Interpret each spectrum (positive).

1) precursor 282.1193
+++ 50-100%	101.0597 [C5H9O2+]
++ 10-50%	89.0597 [C4H9O2+], 164.0567 [C6H6N5O+]
+ 0-10%	57.0340 [C3H5O+], 133.0859 [C6H13O3+], 140.0453 [C5H6N3O2+], 152.0567 [C5H6N5O+]
Interpretation: Ion C11H16N5O4+, likely [M+H]+ of C11H15N5O4; structure open. Estimated probability 0.96. Eluted at 1.7 min.
Ranked candidates for C11H15N5O4 [M+H]+: 2-[(2-amino-6-oxo-1H-purin-9-yl)methoxy]ethyl propanoate, CCC(=O)OCCOCn1cnc2c(=O)[nH]c(N)nc21: 43%; 4-[(2-amino-6-oxo-1H-purin-9-yl)methoxy]-5-hydroxypentanal, Nc1nc2c(ncn2COC(CO)CCC=O)c(=O)[nH]1: 3%; not listed: 54%

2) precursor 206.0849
+++ 50-100%	104.0528 [C4H10NS+], 150.0584 [C5H12NO2S+ from *NC(CCSC)C(=O)O]
++ 10-50%	56.0500 [C3H6N+], 56.9653, 70.0654, 112.0757 [C6H10NO+], 133.0318 [C5H9O2S+ from *C(CCSC)C(=O)O], 158.0813 [C7H12NO3+], 160.0790 [C7H14NOS+]
+ 0-10%	57.0339 [C3H5O+], 61.0111 [C2H5S+], 84.0809, 86.0965, 102.0551 [C4H8NO2+], 132.0806, 158.1172, 188.0345, 206.0815
Interpretation: [M+H]+ of C8H15NO3S; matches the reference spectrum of CCC(=O)NC(CCSC)C(=O)O. Eluted at 1.7 min.

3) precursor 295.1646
+++ 50-100%	136.0757 [C8H10NO+]
++ 10-50%	86.0965 [C5H12N+], 295.1648 [precursor]
+ 0-10%	72.0810 [C4H10N+], 81.0336 [C5H5O+], 84.0808 [C5H10N+], 96.0444 [C5H6NO+], 119.0490 [C8H7O+], 121.0648 [C8H9O+], 150.0776
Interpretation: [M+H]+ of C15H22N2O4: H-Tyr-Ile-OH, CCC(C)C(NC(=O)C(N)Cc1ccc(O)cc1)C(=O)O, or an isomer much like it. Class: Carboxylic acids and derivatives. Estimated probability 0.91. Eluted at 1.7 min.
Ranked candidates for C15H22N2O4 [M+H]+: H-Tyr-Ile-OH, CCC(C)C(NC(=O)C(N)Cc1ccc(O)cc1)C(=O)O: 16%; H-Tyr-Leu-OH, CC(C)CC(NC(=O)C(N)Cc1ccc(O)cc1)C(=O)O: 9%; not listed: 75%

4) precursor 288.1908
+++ 50-100%	86.0965 [C5H12N+], 129.1022 [C6H13N2O+], 143.1179 [C7H15N2O+]
++ 10-50%	70.0654 [C4H8N+], 72.0810 [C4H10N+], 75.0555 [C2H7N2O+], 116.0706 [C5H10NO2+], 132.1019 [C6H14NO2+], 157.0972 [C7H13N2O2+], 171.1127 [C8H15N2O2+]
+ 0-10%	84.0809 [C5H10N+], 110.0712 [C5H8N3+], 117.0739, 118.0863 [C5H12NO2+], 128.1070 [C7H14NO+], 144.1217, 175.1193
Interpretation: Ion C13H26N3O4+, likely [M+H]+ of C13H25N3O4; structure open. Estimated probability 0.98. Eluted at 1.7 min.
Ranked candidates for C13H25N3O4 [M+H]+: Gly-Ile-Val, CCC(C)C(NC(=O)CN)C(=O)NC(C(=O)O)C(C)C: 7%; Gly-Val-Ile, CCC(C)C(NC(=O)C(NC(=O)CN)C(C)C)C(=O)O: 6%; not listed: 87%

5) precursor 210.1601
+++ 50-100%	95.0604 [C5H7N2+], 112.0870 [C5H10N3+]
++ 10-50%	84.0809 [C5H10N+], 86.0965 [C5H12N+], 164.0231, 192.1499 [C11H18N3+], 210.1606 [precursor]
+ 0-10%	56.9653, 59.0496 [C3H7O+], 70.0654 [C4H8N+], 123.0417, 124.1121 [C8H14N+], 128.0018, 146.0123, 150.0912 [C9H12NO+], 164.1068 [C10H14NO+], 182.0337, 186.9650
Interpretation: Ion C11H20N3O+, likely [M+H]+ of C11H19N3O; structure open. Estimated probability 0.90. Eluted at 1.9 min.

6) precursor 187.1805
+++ 50-100%	86.0965 [C5H12N+], 170.1540 [C10H20NO+]
++ 10-50%	56.9652, 69.0702 [C5H9+], 72.0810 [C4H10N+], 84.0445 [C4H6NO+], 84.0809 [C5H10N+], 100.0757 [C5H10NO+], 126.0549, 128.1069 [C7H14NO+], 129.0910, 129.1022 [C6H13N2O+], 130.0862, 145.1335 [C7H17N2O+], 146.0600, 164.0230, 182.0335, 187.1803 [precursor]
Interpretation: Ion C10H23N2O+, likely [M+H]+ of C10H22N2O; structure open. Estimated probability 0.98. Eluted at 1.9 min.

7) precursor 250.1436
+++ 50-100%	86.0965 [C5H12N+], 250.1427 [precursor]
++ 10-50%	56.9653, 69.0702 [C5H9+], 70.0654 [C4H8N+], 72.0811 [C4H10N+], 84.0809 [C5H10N+], 84.9597, 120.0809 [C8H10N+], 121.0650 [C8H9O+], 158.1176 [C8H16NO2+], 172.1120 [C12H14N+], 190.1226 [C12H16NO+], 192.1020 [C11H14NO2+], 203.0589
+ 0-10%	91.0540 [C7H7+], 129.1024, 221.0701
Interpretation: The ion is C14H20NO3+. Estimated probability 0.99. Eluted at 1.9 min.

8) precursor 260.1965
+++ 50-100%	84.0809 [C5H10N+]
++ 10-50%	84.9598, 86.0965 [C5H12N+], 129.1022 [C6H13N2O+], 147.1128 [C6H15N2O2+], 214.0742, 232.0856, 243.1702 [C12H23N2O3+], 260.1968 [precursor]
+ 0-10%	101.1074 [C5H13N2+], 130.0864 [C6H12NO2+], 196.0641, 236.9485, 250.0963
Interpretation: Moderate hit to H-Lys-Leu-OH, CC(C)CC(NC(=O)C(N)CCCCN)C(=O)O; C12H25N3O3 as [M+H]+. The formula is firmer than the structure. Could also be Lysyl-Isoleucine (CCC(C)C(NC(=O)C(N)CCCCN)C(=O)O). Compound class: Organic acids and derivatives / Carboxylic acids and derivatives. Eluted at 1.9 min.

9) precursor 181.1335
+++ 50-100%	136.1122 [C9H14N+]
++ 10-50%	72.0811 [C4H10N+], 80.0497 [C5H6N+], 84.0809 [C5H10N+], 86.0965 [C5H12N+], 108.0444 [C6H6NO+], 121.0648 [C8H9O+], 135.0917 [C8H11N2+], 153.1387 [C9H17N2+], 163.0869, 164.1070 [C10H14NO+], 176.9806, 181.1334 [precursor]
+ 0-10%	56.9653, 125.0962 [C8H13O+], 136.0761 [C8H10NO+], 164.0704, 174.9850
Interpretation: The ion is C10H17N2O+. Estimated probability 0.99. Eluted at 2.0 min.

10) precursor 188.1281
+++ 50-100%	110.0965 [C7H12N+], 138.0914 [C8H12NO+], 156.1021 [C8H14NO2+], 170.1176 [C9H16NO2+]
++ 10-50%	56.9652, 69.0702 [C5H9+], 72.0810 [C4H10N+], 84.0809 [C5H10N+], 86.0965 [C5H12N+], 95.0855 [C7H11+], 110.0601 [C6H8NO+], 140.1070 [C8H14NO+], 146.0601, 164.0231, 170.1539
+ 0-10%	83.0857 [C6H11+], 96.0444 [C5H6NO+], 128.1070 [C7H14NO+]
Interpretation: Ion C9H18NO3+, likely [M+H]+ of C9H17NO3; structure open. Estimated probability 0.88. Eluted at 2.0 min.

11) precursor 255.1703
+++ 50-100%	255.1706 [precursor]
++ 10-50%	84.0809 [C5H10N+], 209.1649 [C12H21N2O+]
+ 0-10%	70.0655 [C4H8N+], 72.0811 [C4H10N+], 84.9597, 86.0965 [C5H12N+], 89.0598, 110.0714, 113.9640, 141.1021 [C7H13N2O+], 164.1070 [C10H14NO+], 204.9331, 209.1287 [C11H17N2O2+], 210.0587, 210.1116 [C11H16NO3+], 232.9282, 250.9390
Interpretation: Ion formula probably C13H23N2O3+. Estimated probability 0.80. Eluted at 2.0 min.

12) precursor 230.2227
+++ 50-100%	72.0810 [C4H10N+], 142.1227 [C8H16NO+], 158.0965
++ 10-50%	70.0654 [C4H8N+], 159.1492 [C8H19N2O+], 168.0807, 188.0706, 213.1961 [C12H25N2O+], 214.0862, 230.2227 [precursor]
+ 0-10%	84.0808 [C5H10N+], 86.0965 [C5H12N+], 129.1021 [C6H13N2O+], 130.0651, 144.0807, 146.0600, 154.0650
Interpretation: Ion C12H28N3O+, likely [M+H]+ of C12H27N3O; structure open. Class: Carboximidic acids and derivatives. Estimated probability 0.98. Eluted at 2.0 min.

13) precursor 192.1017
+++ 50-100%	146.0601 [C9H8NO+], 192.1019 [precursor]
+ 0-10%	59.0496 [C3H7O+], 147.0636, 174.0550
Interpretation: The ion is C11H14NO2+. Estimated probability 0.93. Eluted at 2.1 min.

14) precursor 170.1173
+++ 50-100%	109.0648 [C7H9O+]
++ 10-50%	69.0702 [C5H9+], 81.0700 [C6H9+], 83.0856 [C6H11+], 93.0699 [C7H9+], 95.0855 [C7H11+], 107.0855 [C8H11+], 110.0600, 110.0682, 110.0964, 111.0441 [C6H7O2+], 111.0804 [C7H11O+], 123.0804 [C8H11O+], 125.0961 [C8H13O+], 138.0913, 170.1175 [precursor]
+ 0-10%	97.0648 [C6H9O+], 140.1069
Interpretation: The ion is C9H16NO2+. Estimated probability 1.00. Eluted at 2.1 min.

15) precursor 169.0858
+++ 50-100%	109.0648 [C7H9O+]
++ 10-50%	81.0700 [C6H9+], 111.0440 [C6H7O2+], 123.0804 [C8H11O+]
+ 0-10%	79.0544 [C6H7+]
Interpretation: Ion C9H13O3+, likely [M+H]+ of C9H12O3; structure open. Estimated probability 0.95. Eluted at 2.1 min.
Ranked candidates for C9H12O3 [M+H]+: 3-methyl-2-(3-oxobutyl)-2H-furan-5-one, CC(=O)CCC1OC(=O)C=C1C: 40%; 3,5-dimethyl-5-(2-oxopropyl)furan-2-one, CC(=O)CC1(C)C=C(C)C(=O)O1: 10%; CC(=O)CCC1=C(C)COC1=O (in silico): 5%; not listed: 45%

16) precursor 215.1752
+++ 50-100%	86.0965 [C5H12N+], 128.1069 [C7H14NO+], 145.1335 [C7H17N2O+]
++ 10-50%	156.1384 [C9H18NO+], 173.1649 [C9H21N2O+], 215.1755 [precursor]
+ 0-10%	71.0494 [C4H7O+], 72.0446 [C3H6NO+], 72.0810 [C4H10N+], 84.0808 [C5H10N+], 114.0914 [C6H12NO+], 131.1179 [C6H15N2O+], 142.1228 [C8H16NO+], 159.1492 [C8H19N2O+], 191.0492, 209.0601, 210.0633
Interpretation: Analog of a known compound (CCC(=O)NCCCCCNC(C)=O); mass difference +14.0157, +CH2. So [M+H]+ of C11H22N2O2. Likely change: one more CH2 (methylated form or homolog). Treat the relationship as a lead only. Eluted at 2.1 min.

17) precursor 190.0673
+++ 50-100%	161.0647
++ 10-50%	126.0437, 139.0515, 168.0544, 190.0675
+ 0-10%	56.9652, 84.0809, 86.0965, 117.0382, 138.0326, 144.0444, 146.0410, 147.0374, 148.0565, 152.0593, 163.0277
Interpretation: Unknown. Eluted at 2.1 min.

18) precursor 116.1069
+++ 50-100%	116.1069 [precursor]
++ 10-50%	70.0654 [C4H8N+], 71.0858 [C5H11+], 74.0602 [C3H8NO+], 88.0757 [C4H10NO+]
+ 0-10%	56.9652, 57.0339 [C3H5O+], 57.0703 [C4H9+], 59.0495 [C3H7O+], 69.0702 [C5H9+], 71.0494 [C4H7O+], 73.0649 [C4H9O+], 86.0601 [C4H8NO+], 98.0964 [C6H12N+], 99.0804 [C6H11O+]
Interpretation: The ion is C6H14NO+. Class: Fatty Acyls. Estimated probability 1.00. Eluted at 2.2 min.

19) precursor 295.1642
+++ 50-100%	84.0808 [C5H10N+], 295.1649 [precursor]
++ 10-50%	70.0654 [C4H8N+], 72.0810 [C4H10N+], 86.0965 [C5H12N+], 87.0441 [C4H7O2+], 89.0597, 103.0389 [C4H7O3+], 120.0808 [C8H10N+], 129.1022 [C6H13N2O+], 130.0863 [C6H12NO2+], 136.0756 [C8H10NO+], 166.0863 [C9H12NO2+], 166.1227 [C10H16NO+], 206.1175 [C12H16NO2+], 227.0591, 277.1540 [C15H21N2O3+]
+ 0-10%	249.1598 [C14H21N2O2+]
Interpretation: Ion formula probably C15H23N2O4+. Estimated probability 0.55. Eluted at 2.2 min.

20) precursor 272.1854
+++ 50-100%	58.0656 [C3H8N+], 272.1856 [precursor]
++ 10-50%	81.0700 [C6H9+], 84.0809 [C5H10N+], 86.0965, 123.1168 [C9H15+], 172.1332
+ 0-10%	70.0654, 72.0810, 115.0390 [C5H7O3+], 115.0753 [C6H11O2+], 129.1022, 140.1433 [C9H18N+], 227.0592, 249.0265, 267.0367
Interpretation: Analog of 2,2,6,6-Tetramethyl-4-piperidinyl methacrylate (C=C(C)C(=O)OC1CC(C)(C)NC(C)(C)C1); mass difference +46.0055, +CH2O2. Likely C14H25NO4, observed as [M+H]+. The scaffold is a hypothesis. Eluted at 2.2 min.

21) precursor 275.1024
+++ 50-100%	70.0654 [C4H8N+], 159.0917 [C10H11N2+], 202.0862 [C12H12NO2+]
++ 10-50%	86.0965, 130.0651 [C9H8N+], 184.0757 [C12H10NO+], 234.9517, 275.1032 [precursor]
+ 0-10%	60.0448 [C2H6NO+], 72.0810 [C4H10N+], 74.0239 [C2H4NO2+], 84.0809 [C5H10N+], 132.1019, 156.0808 [C11H10N+], 168.0809 [C12H10N+], 188.0705 [C11H10NO2+], 240.0656 [C14H10NO3+], 258.0762 [C14H12NO4+]
Interpretation: C14H15N2O4+ fits the precursor and fragments; [M+H]+ of C14H14N2O4. Structure not assigned. Eluted at 2.3 min.

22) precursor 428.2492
+++ 50-100%	87.0441 [C4H7O2+], 89.0597 [C4H9O2+]
++ 10-50%	69.0338 [C4H5O+], 83.0493 [C5H7O+], 99.0441 [C5H7O2+], 111.0441 [C6H7O2+], 125.0597 [C7H9O2+], 131.0703 [C6H11O3+], 133.0859 [C6H13O3+], 155.0703 [C8H11O3+], 173.0810 [C8H13O4+], 411.2226 [C18H35O10+]
+ 0-10%	73.0287 [C3H5O2+], 107.0703 [C4H11O3+], 129.0546 [C6H9O3+], 177.1122 [C8H17O4+], 217.1070 [C10H17O5+], 261.1330
Interpretation: Ion C18H38NO10+, likely [M+NH4]+ of C18H34O10; structure open. Estimated probability 0.98. Eluted at 2.3 min.

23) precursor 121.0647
+++ 50-100%	121.0648 [precursor]
++ 10-50%	56.9652, 84.9597, 86.0036, 91.0542 [C7H7+], 93.0699 [C7H9+], 95.0491 [C6H7O+], 98.0201, 103.0542 [C8H7+], 105.0699, 107.0254
+ 0-10%	69.0701, 79.0545 [C6H7+], 94.0652, 95.0088, 97.0076, 109.0409, 118.0462
Interpretation: The ion is C8H9O+. May be an in-source fragment. Estimated probability 1.00. Eluted at 2.3 min.

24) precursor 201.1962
+++ 50-100%	86.0965 [C5H12N+ from *CCCCCN], 201.1961 [precursor]
++ 10-50%	184.1696 [C11H22NO+]
+ 0-10%	71.0858 [C5H11+ from *CCCCC], 99.0804 [C6H11O+ from *C(=O)CCCCC], 103.1230 [C5H15N2+ from *NCCCCCN], 128.1069 [C7H14NO+ from *CNC(=O)CCCCC]
Interpretation: [M+H]+ of C11H24N2O; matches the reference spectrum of CCCCCC(=O)NCCCCCN. Eluted at 2.3 min.

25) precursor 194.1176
+++ 50-100%	121.0648 [C8H9O+ from *CCc1ccc(O)cc1]
++ 10-50%	70.0654 [C4H8N+], 84.0809 [C5H10N+], 89.0597, 120.0809 [C8H10N+], 133.1011 [C10H13+], 138.0913 [C8H12NO+ from *NCCc1ccc(O)cc1], 194.1169 [precursor]
+ 0-10%	86.0965 [C5H12N+], 91.0542 [C7H7+ benzyl/tropylium], 93.0699 [C7H9+], 98.0601 [C5H8NO+], 105.0699 [C8H9+]
Interpretation: Level 2: C11H15NO2 | [M+H]+ | CCC(=O)NCCc1ccc(O)cc1. Eluted at 2.4 min.

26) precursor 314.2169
+++ 50-100%	59.0496 [C3H7O+], 89.0597 [C4H9O2+], 103.0753 [C5H11O2+]
++ 10-50%	70.0654, 72.0811, 84.0809, 86.0965, 116.0706, 133.0859 [C6H13O3+], 147.1016 [C7H15O3+], 149.0600 [C9H9O2+], 297.1902 [C13H29O7+]
+ 0-10%	84.0444, 98.0964, 110.0713, 114.0662, 177.1124, 297.0863
Interpretation: The ion is C13H32NO7+. Class: Organooxygen compounds. Estimated probability 1.00. Eluted at 2.4 min.

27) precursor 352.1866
+++ 50-100%	86.0966 [C5H12N+], 136.0758 [C8H10NO+], 170.0813 [C8H12NO3+], 182.0813 [C9H12NO3+], 193.0973 [C10H13N2O2+], 207.1129 [C11H15N2O2+]
++ 10-50%	70.0655 [C4H8N+], 72.0811 [C4H10N+], 84.0809 [C5H10N+], 89.0598, 116.0706 [C5H10NO2+], 120.0808 [C8H10N+], 129.1022 [C6H13N2O+], 132.1020 [C6H14NO2+], 183.0856, 205.0912, 221.0924 [C11H13N2O3+], 237.1596 [C13H21N2O2+]
Interpretation: Ion C17H26N3O5+, likely [M+H]+ of C17H25N3O5; structure open. Estimated probability 0.97. Eluted at 2.4 min.
Ranked candidates for C17H25N3O5 [M+H]+: Gly-Tyr-Leu, CC(C)CC(NC(=O)C(Cc1ccc(O)cc1)NC(=O)CN)C(=O)O: 10%; Gly-Tyr-Ile, CCC(C)C(NC(=O)C(Cc1ccc(O)cc1)NC(=O)CN)C(=O)O: 7%; Gly-Leu-Tyr, CC(C)CC(NC(=O)CN)C(=O)NC(Cc1ccc(O)cc1)C(=O)O: 3%; not listed: 80%

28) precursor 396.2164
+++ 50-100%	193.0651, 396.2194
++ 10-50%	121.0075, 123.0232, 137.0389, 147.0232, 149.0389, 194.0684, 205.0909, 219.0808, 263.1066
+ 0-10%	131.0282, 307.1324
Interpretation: Unassigned. Eluted at 2.4 min.

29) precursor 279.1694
+++ 50-100%	120.0808 [C8H10N+]
++ 10-50%	86.0965 [C5H12N+], 279.1700 [precursor]
+ 0-10%	124.0869, 132.1019 [C6H14NO2+], 156.0114, 204.0438
Interpretation: [M+H]+ of H-Phe-Leu-OH (C15H22N2O3); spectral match. CC(C)CC(NC(=O)C(N)Cc1ccccc1)C(=O)O Alternative with the same formula: Phenylalanylisoleucine (CCC(C)C(NC(=O)C(N)Cc1ccccc1)C(=O)O). Eluted at 2.4 min.

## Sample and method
Organism or sample type: Homo sapiens
Acquired on: Q Exactive
Study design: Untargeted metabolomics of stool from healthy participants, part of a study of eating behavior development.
Clinical group: healthy
Extract: ethanol-water (9:1)
Method: C18 RP-UHPLC, Q Exactive, positive mode
Material: stool
Study: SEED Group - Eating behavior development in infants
